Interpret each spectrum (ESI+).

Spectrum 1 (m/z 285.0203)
92.049 18 C6H6N+ (C4H4ClN3O2S lost)
108.044 21 C6H6NO+ (C4H4ClN3OS lost)
130.017 6
156.011 100 C6H6NO2S+ (C4H4ClN3 lost)
157.012 8
285.019 45 C10H10ClN4O2S+ precursor
What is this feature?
Neutral formula C10H9ClN4O2S ([M+H]+); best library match Sulfachloropyridazine, SMILES Nc1ccc(S(=O)(=O)Nc2ccc(Cl)nn2)cc1. Could also be Sulfaclozine (Nc1ccc(S(=O)(=O)Nc2cncc(Cl)n2)cc1). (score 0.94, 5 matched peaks). Elutes at 2.6 min.

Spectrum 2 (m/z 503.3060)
87.044 6 C4H7O2+
89.060 85 C4H9O2+ (piece *CCOCCO)
131.070 5 C6H11O3+
133.086 100 C6H13O3+ (piece *CCOCCOCCO)
134.089 5
175.095 5 C8H15O4+
177.112 60 C8H17O4+ (piece *CCOCCOCCOCCO)
178.115 4
221.138 21 C10H21O5+ (piece *CCOCCOCCOCCOCCO)
265.163 8 C12H25O6+ (piece *CCOCCOCCOCCOCCOCCO)
283.177 5
309.191 6
327.201 4 C14H31O8+ (piece *OCCOCCOCCOCCOCCOCCOCCO)
415.253 5
459.279 6
503.305 92 C22H47O12+ precursor
Best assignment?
Level 2: undecaethylene glycol | C22H46O12 | [M+H]+ | O(CCOCCOCCO)CCOCCOCCOCCOCCOCCOCCOCCO Regioisomers cannot be ruled out by MS2. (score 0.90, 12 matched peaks). Elutes at 2.6 min.

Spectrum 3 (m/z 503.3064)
87.044 6 C4H7O2+
89.060 77 C4H9O2+ (piece *CCOCCO)
131.070 5 C6H11O3+
133.085 100 C6H13O3+ (piece *CCOCCOCCO)
134.088 6
177.111 54 C8H17O4+ (piece *CCOCCOCCOCCO)
178.115 5
221.138 17 C10H21O5+ (piece *CCOCCOCCOCCOCCO)
265.164 8 C12H25O6+ (piece *CCOCCOCCOCCOCCOCCO)
283.174 4 C12H27O7+ (piece *OCCOCCOCCOCCOCCOCCO)
309.191 5
415.254 5
459.281 6
503.306 92 C22H47O12+ precursor
Best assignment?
[M+H]+, C22H46O12, C(CO)OCCOCCOCCOCCOCCOCCOCCOCCOCCOCCO, undecaethylene glycol [level 2]. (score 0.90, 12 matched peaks). Elutes at 2.6 min.

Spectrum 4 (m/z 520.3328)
89.060 40 C4H9O2+
133.085 40 C6H13O3+
177.112 20 C8H17O4+
221.137 8 C10H21O5+
271.130 5
503.306 100 C22H47O12+ (NH3 lost)
504.309 22
520.332 94 C22H50NO12+ precursor
Best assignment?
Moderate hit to undecaethylene glycol, O(CCOCCOCCOCCO)CCOCCOCCOCCOCCOCCOCCO; C22H46O12 as [M+NH4]+. The formula is firmer than the structure. Elutes at 2.6 min.

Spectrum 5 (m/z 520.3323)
87.044 4 C4H7O2+
89.059 43 C4H9O2+
133.085 46 C6H13O3+
177.111 18 C8H17O4+
221.137 7 C10H21O5+
503.306 100 C22H47O12+ (NH3 lost)
504.309 22
505.310 5
520.332 96 C22H50NO12+ precursor
What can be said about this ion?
[M+NH4]+ of C22H46O12. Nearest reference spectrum undecaethylene glycol, OCCOCCOCCOCCOCCOCCOCCOCCOCCOCCOCCO; the fit is partial, so an isomer is as likely. Elutes at 2.7 min.

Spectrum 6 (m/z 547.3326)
87.044 6 C4H7O2+
89.060 67 C4H9O2+
131.070 6 C6H11O3+
133.085 85 C6H13O3+
134.089 6
175.096 4 C8H15O4+
177.112 52 C8H17O4+
178.115 4
221.138 17 C10H21O5+
265.164 10 C12H25O6+
309.190 6 C14H29O7+
327.201 5 C14H31O8+
353.218 4
459.281 4
503.306 6 C22H47O12+ (C2H4O lost)
547.333 100 C24H51O13+ precursor
What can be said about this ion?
Ion formula C24H51O13+; adduct and structure open. Class: Organooxygen compounds. (p = 0.99). Elutes at 2.7 min.

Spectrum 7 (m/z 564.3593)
87.044 3 C4H7O2+
89.059 33 C4H9O2+
133.086 31 C6H13O3+
134.089 3
177.111 13 C8H17O4+
221.137 4 C10H21O5+
547.333 65 C24H51O13+ (NH3 lost)
548.337 17
549.336 4
564.359 100 C24H54NO13+ precursor
Annotation?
Formula C24H50O13, ion [M+NH4]+. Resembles dodecaethylene glycol (OCCOCCOCCOCCOCCOCCOCCOCCOCCOCCOCCOCCO) but not peak for peak; possibly an isomer. Elutes at 2.7 min.

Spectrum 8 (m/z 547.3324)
87.044 6 C4H7O2+
89.059 57 C4H9O2+
131.070 5 C6H11O3+
133.085 86 C6H13O3+
134.088 5
177.111 44 C8H17O4+
178.115 4
221.137 17 C10H21O5+
265.163 9 C12H25O6+
309.190 5 C14H29O7+
327.202 5
353.217 4
459.279 4 C20H43O11+ (C4H8O2 lost)
503.307 6
547.333 100 C24H51O13+ precursor
Identity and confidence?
Ion formula C24H51O13+; adduct and structure open. Class: Organooxygen compounds. (p = 0.99). Elutes at 2.7 min.

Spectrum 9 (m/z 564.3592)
87.044 3 C4H7O2+
89.059 30 C4H9O2+
133.085 29 C6H13O3+
177.112 13 C8H17O4+
221.137 5 C10H21O5+
265.164 3 C12H25O6+
547.332 65 C24H51O13+ (NH3 lost)
548.337 15
549.338 4
564.359 100 C24H54NO13+ precursor
What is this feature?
Formula C24H50O13, ion [M+NH4]+. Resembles dodecaethylene glycol (OCCOCCOCCOCCOCCOCCOCCOCCOCCOCCOCCOCCO) but not peak for peak; possibly an isomer. Elutes at 2.7 min.

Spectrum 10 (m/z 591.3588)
87.044 7 C4H7O2+
89.060 62 C4H9O2+
131.069 4
133.085 64 C6H13O3+
134.089 7
175.096 3 C8H15O4+
177.112 41 C8H17O4+
178.115 3
221.138 14 C10H21O5+
265.164 7 C12H25O6+
283.173 5
309.191 6
353.219 5
371.227 3
397.242 3
503.308 3
547.335 3
591.358 100 C26H55O14+ precursor
Annotation?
Level 3: C26H54O14 | [M+H]+ | HO-PEG13-OH or isomer | OCCOCCOCCOCCOCCOCCOCCOCCOCCOCCOCCOCCOCCO. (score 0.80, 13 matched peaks). Elutes at 2.8 min.

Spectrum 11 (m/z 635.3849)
87.044 9 C4H7O2+
89.059 47 C4H9O2+
133.085 64 C6H13O3+
134.089 5
175.096 5 C8H15O4+
177.112 42 C8H17O4+
178.114 4
221.138 10 C10H21O5+
265.163 7 C12H25O6+
309.190 6 C14H29O7+
353.215 4 C16H33O8+
397.243 5 C18H37O9+
441.268 3 C20H41O10+ (C8H18O5 lost)
547.334 3
591.357 4 C26H55O14+ (C2H4O lost)
635.384 100 C28H59O15+ precursor
What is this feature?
Ion formula C28H59O15+; adduct and structure open. Class: Organooxygen compounds. (p = 0.99). Elutes at 2.9 min.

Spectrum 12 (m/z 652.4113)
87.044 3 C4H7O2+
89.059 24 C4H9O2+
90.062 1
117.089 1
131.069 2 C6H11O3+
133.085 24 C6H13O3+
134.089 2
175.098 2
177.112 11 C8H17O4+
221.136 3
337.103 19
338.110 4
353.210 1
591.352 1
635.385 28 C28H59O15+ (NH3 lost)
636.389 8
637.393 3
652.411 100 C28H62NO15+ precursor
What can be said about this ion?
[M+NH4]+ of C28H58O15. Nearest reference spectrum HO-PEG14-OH, O(CCOCCO)CCOCCOCCOCCOCCOCCOCCOCCOCCOCCOCCOCCO; the fit is partial, so an isomer is as likely. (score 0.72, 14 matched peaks). Elutes at 2.9 min.

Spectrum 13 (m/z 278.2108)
121.064 17 C8H9O+ (C9H19NO lost)
147.080 10 C10H11O+ (C7H17NO lost)
159.080 2
173.095 3
215.142 10 C15H19O+ (C2H9NO lost)
216.144 2
260.200 46 C17H26NO+ (H2O lost)
261.204 10
278.211 100 C17H28NO2+ precursor
Annotation?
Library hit: Venlafaxine; C17H27NO2; [M+H]+; C1CCCC(O)(C(CN(C)C)c2ccc(OC)cc2)C1. No standard was run, so an isomer is possible. (Phenol ethers). Elutes at 3.0 min.

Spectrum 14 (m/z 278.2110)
121.065 16 C8H9O+ (C9H19NO lost)
147.081 7
215.142 9 C15H19O+ (C2H9NO lost)
216.144 3
260.200 50 C17H26NO+ (H2O lost)
261.204 9
267.086 3
278.211 100 C17H28NO2+ precursor
What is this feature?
Venlafaxine, C17H27NO2, [M+H]+, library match (level 2). SMILES COc1ccc(C(CN(C)C)C2(O)CCCCC2)cc1 No standard was run, so an isomer is possible. Belongs to Benzenoids > Phenol ethers. Elutes at 3.1 min.

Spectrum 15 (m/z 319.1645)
134.059 12 C8H8NO+ (C9H15NO3 lost)
148.075 80 C9H10NO+ (C8H13NO3 lost)
149.081 14
166.086 100 C9H12NO2+ (C8H11NO2 lost)
167.091 7
176.069 15 C10H10NO2+ (C7H13NO2 lost)
194.079 75
195.085 14
239.111 4
259.145 5
273.158 29 C16H21N2O2+ (CH2O2 lost)
274.163 5
291.170 23 C16H23N2O3+ (CO lost)
299.137 4
301.155 62 C17H21N2O3+ (H2O lost)
302.158 14
319.163 60 C17H23N2O4+ precursor
Which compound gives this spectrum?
C17H23N2O4+; most likely C17H22N2O4 as [M+H]+. No structure assigned. (p = 0.95). Elutes at 3.2 min.

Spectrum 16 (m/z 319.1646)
124.077 4
134.061 13
148.075 74 C9H10NO+ (C8H13NO3 lost)
149.079 12
166.085 100 C9H12NO2+ (C8H11NO2 lost)
167.088 12
176.071 8
194.080 87 C10H12NO3+ (C7H11NO lost)
195.083 12
259.147 8
273.159 25 C16H21N2O2+ (CH2O2 lost)
274.164 5
291.169 13 C16H23N2O3+ (CO lost)
301.155 48
302.160 8
319.163 49 C17H23N2O4+ precursor
Annotation?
C17H23N2O4+; most likely C17H22N2O4 as [M+H]+. No structure assigned. (p = 0.96). Elutes at 3.3 min.

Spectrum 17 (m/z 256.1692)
152.062 8
165.070 13
166.075 5
167.085 100 C13H11+ (C4H11NO lost)
168.089 14
What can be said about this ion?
Ion formula C17H22NO+; adduct and structure open. Class: Benzene and substituted derivatives. (p = 1.00). Elutes at 3.5 min.

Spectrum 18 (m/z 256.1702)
152.062 7
165.069 18
166.076 6
167.085 100 C13H11+ (C4H11NO lost)
168.087 16
What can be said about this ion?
Ion formula C17H22NO+; adduct and structure open. Class: Benzene and substituted derivatives. (p = 1.00). Elutes at 3.5 min.

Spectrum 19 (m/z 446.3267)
171.117 4
233.075 17
234.081 9
237.115 4
245.136 5
322.168 4
374.162 5
428.316 100 C27H42NO3+ (H2O lost)
429.270 5
429.319 23
430.335 12
446.327 28 C27H44NO4+ precursor
Annotation?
Ion formula C27H44NO4+; adduct and structure open. Class: Steroids and steroid derivatives. (p = 0.97). Elutes at 3.6 min.

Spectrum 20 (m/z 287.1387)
120.084 8
145.055 9
169.118 7
175.083 8
180.091 8
196.100 8
224.097 9
225.102 25 C14H13N2O+ (C2H6O2 lost)
239.113 8
241.098 9
241.132 20 C15H17N2O+ (CH2O2 lost)
251.165 13
256.181 7
263.056 8
266.130 7
269.128 100 C16H17N2O2+ (H2O lost)
270.095 7
270.125 17
What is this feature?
C16H19N2O3+; most likely C16H18N2O3 as [M+H]+. No structure assigned. (p = 0.93). Elutes at 3.7 min.
Candidates for C16H18N2O3 [M+H]+, with the chance of each: 0.21 Pilosine, Cn1cncc1CC1COC(=O)C1C(O)c1ccccc1; 0.06 Epiisopiloturine, Cn1cnc(CC2COC(=O)C2C(O)c2ccccc2)c1; 0.73 something else

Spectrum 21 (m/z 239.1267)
105.033 45 C7H5O+ (C6H14O3 lost)
163.075 100 C10H11O2+ (C3H8O2 lost)
164.077 13
What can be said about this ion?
C13H19O4+; most likely C13H18O4 as [M+H]+. No structure assigned. Class: Benzene and substituted derivatives. (p = 0.99). Elutes at 3.8 min.
Candidates for C13H18O4 [M+H]+, with the chance of each: 0.30 1-(2-hydroxypropoxy)propan-2-yl benzoate, CC(O)COCC(C)OC(=O)c1ccccc1; 0.12 3-(3-hydroxypropoxy)propyl benzoate, O=C(OCCCOCCCO)c1ccccc1; 0.06 2-(2-hydroxypropoxy)propyl benzoate, CC(O)COC(C)COC(=O)c1ccccc1; 0.06 1-(1-hydroxypropan-2-yloxy)propan-2-yl benzoate, CC(CO)OCC(C)OC(=O)c1ccccc1; 0.03 2-(1-hydroxypropan-2-yloxy)propyl benzoate, CC(CO)OC(C)COC(=O)c1ccccc1; 0.43 something else

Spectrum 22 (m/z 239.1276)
105.033 38 C7H5O+ (C6H14O3 lost)
163.075 100 C10H11O2+ (C3H8O2 lost)
164.078 11
Best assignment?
C13H19O4+; most likely C13H18O4 as [M+H]+. No structure assigned. Class: Benzene and substituted derivatives. (p = 1.00). Elutes at 3.9 min.
Candidates for C13H18O4 [M+H]+, with the chance of each: 0.30 1-(2-hydroxypropoxy)propan-2-yl benzoate, CC(O)COCC(C)OC(=O)c1ccccc1; 0.12 3-(3-hydroxypropoxy)propyl benzoate, O=C(OCCCOCCCO)c1ccccc1; 0.06 2-(2-hydroxypropoxy)propyl benzoate, CC(O)COC(C)COC(=O)c1ccccc1; 0.06 1-(1-hydroxypropan-2-yloxy)propan-2-yl benzoate, CC(CO)OCC(C)OC(=O)c1ccccc1; 0.03 2-(1-hydroxypropan-2-yloxy)propyl benzoate, CC(CO)OC(C)COC(=O)c1ccccc1; 0.43 something else

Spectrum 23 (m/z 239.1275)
105.033 39 C7H5O+ (C6H14O3 lost)
163.075 100 C10H11O2+ (C3H8O2 lost)
164.078 10
Annotation?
C13H19O4+; most likely C13H18O4 as [M+H]+. No structure assigned. Class: Benzene and substituted derivatives. (p = 1.00). Elutes at 3.9 min.
Candidates for C13H18O4 [M+H]+, with the chance of each: 0.30 1-(2-hydroxypropoxy)propan-2-yl benzoate, CC(O)COCC(C)OC(=O)c1ccccc1; 0.12 3-(3-hydroxypropoxy)propyl benzoate, O=C(OCCCOCCCO)c1ccccc1; 0.06 2-(2-hydroxypropoxy)propyl benzoate, CC(O)COC(C)COC(=O)c1ccccc1; 0.06 1-(1-hydroxypropan-2-yloxy)propan-2-yl benzoate, CC(CO)OCC(C)OC(=O)c1ccccc1; 0.03 2-(1-hydroxypropan-2-yloxy)propyl benzoate, CC(CO)OC(C)COC(=O)c1ccccc1; 0.43 something else

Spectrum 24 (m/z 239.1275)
105.033 38 C7H5O+ (C6H14O3 lost)
163.075 100 C10H11O2+ (C3H8O2 lost)
164.078 11
What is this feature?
C13H19O4+; most likely C13H18O4 as [M+H]+. No structure assigned. (p = 1.00). Elutes at 3.9 min.
Candidates for C13H18O4 [M+H]+, with the chance of each: 0.30 1-(2-hydroxypropoxy)propan-2-yl benzoate, CC(O)COCC(C)OC(=O)c1ccccc1; 0.12 3-(3-hydroxypropoxy)propyl benzoate, O=C(OCCCOCCCO)c1ccccc1; 0.06 2-(2-hydroxypropoxy)propyl benzoate, CC(O)COC(C)COC(=O)c1ccccc1; 0.06 1-(1-hydroxypropan-2-yloxy)propan-2-yl benzoate, CC(CO)OCC(C)OC(=O)c1ccccc1; 0.03 2-(1-hydroxypropan-2-yloxy)propyl benzoate, CC(CO)OC(C)COC(=O)c1ccccc1; 0.43 something else

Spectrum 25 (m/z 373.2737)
107.086 11 C8H11+
119.087 11
145.102 7
147.116 9 C11H15+
149.058 18
159.113 8
173.134 8
177.134 7
215.178 10 C16H23+ (C8H14O3 lost)
243.146 10
247.171 19
260.165 7
309.258 21 C23H33+ (CH2O2 + H2O lost)
337.254 18
355.262 100 C24H35O2+ (H2O lost)
356.262 17
357.292 8
373.273 14 C24H37O3+ precursor
Identity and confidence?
Ion formula C24H37O3+; adduct and structure open. Class: Steroids and steroid derivatives. (p = 1.00). Elutes at 4.1 min.

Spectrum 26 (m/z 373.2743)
145.100 13 C11H13+
147.115 7
149.060 14 C9H9O2+
163.111 7 C11H15O+
183.120 7
200.157 11
201.166 8
215.179 18 C16H23+ (C8H14O3 lost)
245.152 9 C16H21O2+ (C8H16O lost)
259.167 11 C17H23O2+ (C7H14O lost)
261.187 9
309.257 29 C23H33+ (CH2O2 + H2O lost)
337.242 15
353.228 10
355.263 100 C24H35O2+ (H2O lost)
356.260 23
371.250 11
373.276 19 C24H37O3+ precursor
What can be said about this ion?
Ion formula C24H37O3+; adduct and structure open. (p = 0.98). Elutes at 4.2 min.

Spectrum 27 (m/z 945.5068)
339.269 8 C21H39OS+
357.278 100 C24H37O2+
358.282 24
375.289 13 C24H39O3+
376.292 5
What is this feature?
Ion formula C48H81O14S2+; adduct and structure open. (p = 0.99). Elutes at 4.4 min.
Candidates for C24H40O7S [2M+H]+, with the chance of each: 0.13 Ursodeoxycholic acid 3-sulfate, CC(CCC(=O)O)C1CCC2C3C(O)CC4CC(OS(=O)(=O)O)CCC4(C)C3CCC12C; 0.12 CC(CCC(=O)O)C1CCC2C3CCC4CC(OS(=O)(=O)O)CCC4(C)C3CC(O)C12C; 0.06 deoxycholic acid 12-sulfate, CC(CCC(=O)O)C1CCC2C3CCC4CC(O)CCC4(C)C3CC(OS(=O)(=O)O)C12C; 0.04 Chenodeoxycholic acid sulfate, CC(CCC(=O)O)C1CCC2C3C(OS(=O)(=O)O)CC4CC(O)CCC4(C)C3CCC12C; 0.65 something else

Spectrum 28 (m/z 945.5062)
339.265 6
357.279 100 C24H37O2+
358.282 22
375.288 13 C24H39O3+
847.540 5
What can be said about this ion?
Ion formula C48H81O14S2+; adduct and structure open. Class: Steroids and steroid derivatives. (p = 0.99). Elutes at 4.5 min.
Candidates for C24H40O7S [2M+H]+, with the chance of each: 0.13 Ursodeoxycholic acid 3-sulfate, CC(CCC(=O)O)C1CCC2C3C(O)CC4CC(OS(=O)(=O)O)CCC4(C)C3CCC12C; 0.12 CC(CCC(=O)O)C1CCC2C3CCC4CC(OS(=O)(=O)O)CCC4(C)C3CC(O)C12C; 0.06 deoxycholic acid 12-sulfate, CC(CCC(=O)O)C1CCC2C3CCC4CC(O)CCC4(C)C3CC(OS(=O)(=O)O)C12C; 0.04 Chenodeoxycholic acid sulfate, CC(CCC(=O)O)C1CCC2C3C(OS(=O)(=O)O)CC4CC(O)CCC4(C)C3CCC12C; 0.65 something else

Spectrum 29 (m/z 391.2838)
145.099 6
147.117 7 C11H15+
161.133 7
199.148 4
201.163 5 C15H21+ (C9H18O4 lost)
213.163 5 C16H21+ (C8H18O4 lost)
215.179 9 C16H23+ (C8H16O4 lost)
309.258 15 C23H33+ (CH6O4 lost)
319.240 5 C24H31+ (H8O4 lost)
327.267 33 C23H35O+ (CH2O2 + H2O lost)
328.272 8
337.251 16 C24H33O+ (3 H2O lost)
355.263 63 C24H35O2+ (2 H2O lost)
356.266 14
373.273 100 C24H37O3+ (H2O lost)
374.277 20
391.284 31 C24H39O4+ precursor
Which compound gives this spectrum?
Tentative: 12-Ketolithocholic acid (C24H38O4, [M+H]+), CC(CCC(=O)O)C1CCC2C3CCC4CC(O)CCC4(C)C3CC(=O)C12C, or a close isomer. Belongs to Lipids and lipid-like molecules / Steroids and steroid derivatives. Elutes at 4.7 min.

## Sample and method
Source: Homo sapiens
Acquired on: maXis
Run details: material: feces
Study: Danone fermentation study
Keywords: fecal, fermentation, fermented foods
Repository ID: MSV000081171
